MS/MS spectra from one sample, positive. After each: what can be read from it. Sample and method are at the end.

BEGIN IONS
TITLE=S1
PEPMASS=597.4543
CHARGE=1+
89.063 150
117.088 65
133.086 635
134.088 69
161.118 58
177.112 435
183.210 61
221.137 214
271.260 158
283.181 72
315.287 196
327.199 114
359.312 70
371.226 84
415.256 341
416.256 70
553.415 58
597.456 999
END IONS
Ion C31H65O10+, likely [M+H]+ of C31H64O10; structure open. Class: Organooxygen compounds. Estimated probability 0.92. RT = 6.7 min.
Fragment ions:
  133.086 = C6H13O3+
  161.118 = C8H17O3+
  177.112 = C8H17O4+
  183.210 = C13H27+
  221.137 = C10H21O5+
  315.287 = C19H39O3+
  359.312 = C21H43O4+
  371.226 = C16H35O9+
  415.256 = C18H39O10+ (loss of C13H26)
  597.456 = C31H65O10+ precursor
Structure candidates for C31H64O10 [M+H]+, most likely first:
  CCCCCCCCCCCCCOCCOCCOCCOCCOCCOCCOCCOCCOCCO 16%
  CC(C)CCCCCCCCCCOCCOCCOCCOCCOCCOCCOCCOCCOCCO 5%
  none of these 79%

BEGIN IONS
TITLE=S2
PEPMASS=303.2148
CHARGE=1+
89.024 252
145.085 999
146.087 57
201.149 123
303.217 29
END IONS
Ion C16H31O5+, likely [M+H]+ of C16H30O5; structure open. Class: Fatty Acyls. Estimated probability 0.99. RT = 6.8 min.
Fragment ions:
  89.024 = C3H5O3+
  145.085 = C7H13O3+ (loss of C9H18O2)
  201.149 = C11H21O3+ (loss of C5H10O2)
  303.217 = C16H31O5+ precursor
Structure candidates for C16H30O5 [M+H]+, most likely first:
  dibutyl 2-butoxybutanedioate, CCCCOC(=O)CC(OCCCC)C(=O)OCCCC 50%
  bis(2-methylpropyl) 2-(2-methylpropoxy)butanedioate, CC(C)COC(=O)CC(OCC(C)C)C(=O)OCC(C)C 15%
  none of these 35%

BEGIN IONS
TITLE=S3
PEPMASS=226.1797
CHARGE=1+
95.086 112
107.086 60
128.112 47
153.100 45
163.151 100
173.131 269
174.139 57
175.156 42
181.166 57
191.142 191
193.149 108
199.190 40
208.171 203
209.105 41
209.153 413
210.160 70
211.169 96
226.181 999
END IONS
The ion is C13H24NO2+. Estimated probability 0.91. RT = 7.7 min.
Fragment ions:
  95.086 = C7H11+ (loss of C6H13NO2)
  107.086 = C8H11+ (loss of C5H13NO2)
  173.131 = C13H17+ (loss of 2 H2O + NH3)
  191.142 = C13H19O+ (loss of H2O + NH3)
  208.171 = C13H22NO+ (loss of H2O)
  209.153 = C13H21O2+ (loss of NH3)
  226.181 = C13H24NO2+ precursor

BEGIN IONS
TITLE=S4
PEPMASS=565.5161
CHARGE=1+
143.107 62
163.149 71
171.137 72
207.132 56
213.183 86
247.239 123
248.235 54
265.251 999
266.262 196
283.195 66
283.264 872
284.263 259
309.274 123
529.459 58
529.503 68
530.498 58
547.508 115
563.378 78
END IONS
The ion is C36H69O4+. Estimated probability 1.00. RT = 7.7 min.
Fragment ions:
  143.107 = C8H15O2+
  163.149 = C12H19+
  171.137 = C10H19O2+
  213.183 = C13H25O2+
  265.251 = C18H33O+
  283.264 = C18H35O2+
  529.503 = C36H65O2+ (loss of 2 H2O)
  547.508 = C36H67O3+ (loss of H2O)

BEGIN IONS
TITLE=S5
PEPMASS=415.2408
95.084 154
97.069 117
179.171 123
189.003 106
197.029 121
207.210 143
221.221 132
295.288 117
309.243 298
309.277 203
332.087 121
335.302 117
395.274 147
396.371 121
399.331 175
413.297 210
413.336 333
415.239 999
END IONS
No confident match or formula. RT = 7.8 min

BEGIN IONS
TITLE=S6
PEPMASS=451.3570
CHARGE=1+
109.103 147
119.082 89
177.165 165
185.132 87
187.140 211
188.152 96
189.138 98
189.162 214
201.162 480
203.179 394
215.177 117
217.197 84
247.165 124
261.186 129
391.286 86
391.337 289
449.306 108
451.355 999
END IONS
The ion is C31H47O2+. Estimated probability 0.97. RT = 8.1 min.
Fragment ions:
  177.165 = C13H21+
  185.132 = C14H17+
  189.162 = C14H21+
  201.162 = C15H21+
  203.179 = C15H23+
  215.177 = C16H23+
  217.197 = C16H25+
  261.186 = C17H25O2+ (loss of C14H22)
  391.337 = C29H43+ (loss of C2H4O2)
  451.355 = C31H47O2+ precursor
Structure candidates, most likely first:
  methyl betulonate, C=C(C)C1CCC2(C(=O)OC)CCC3(C)C(CCC4C5(C)CCC(=O)C(C)(C)C5CCC43C)C12 as [M+H-H2O]+ 7%
  COC(=O)C12C=CC3(C)C(=CCC4C5(C)CC=CC(C)(C)C5CCC43C)C1CC(C)(C)CC2 as [M+H]+ 7%
  none of these 86%

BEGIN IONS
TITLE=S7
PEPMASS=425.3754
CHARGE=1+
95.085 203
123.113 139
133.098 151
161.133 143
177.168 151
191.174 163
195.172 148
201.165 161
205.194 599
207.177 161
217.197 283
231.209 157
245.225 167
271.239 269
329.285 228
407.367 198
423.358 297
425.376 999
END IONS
The ion is C30H49O+. Class: Prenol lipids. Estimated probability 0.99. RT = 8.3 min.
Fragment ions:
  95.085 = C7H11+
  161.133 = C12H17+
  201.165 = C15H21+
  205.194 = C15H25+
  217.197 = C16H25+
  231.209 = C17H27+ (loss of C13H22O)
  245.225 = C18H29+ (loss of C12H20O)
  271.239 = C20H31+ (loss of C10H18O)
  329.285 = C23H37O+ (loss of C7H12)
  407.367 = C30H47+ (loss of H2O)
  425.376 = C30H49O+ precursor

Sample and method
Organism or sample type: Homo sapiens
Mass spectrometer: maXis
Sample: treatment: decomposition of donor body outdoors; method: reverse phase C18, positive ESI, maXis II; extract: 80% methanol; clinical group: deceased; material: skin swab
Title: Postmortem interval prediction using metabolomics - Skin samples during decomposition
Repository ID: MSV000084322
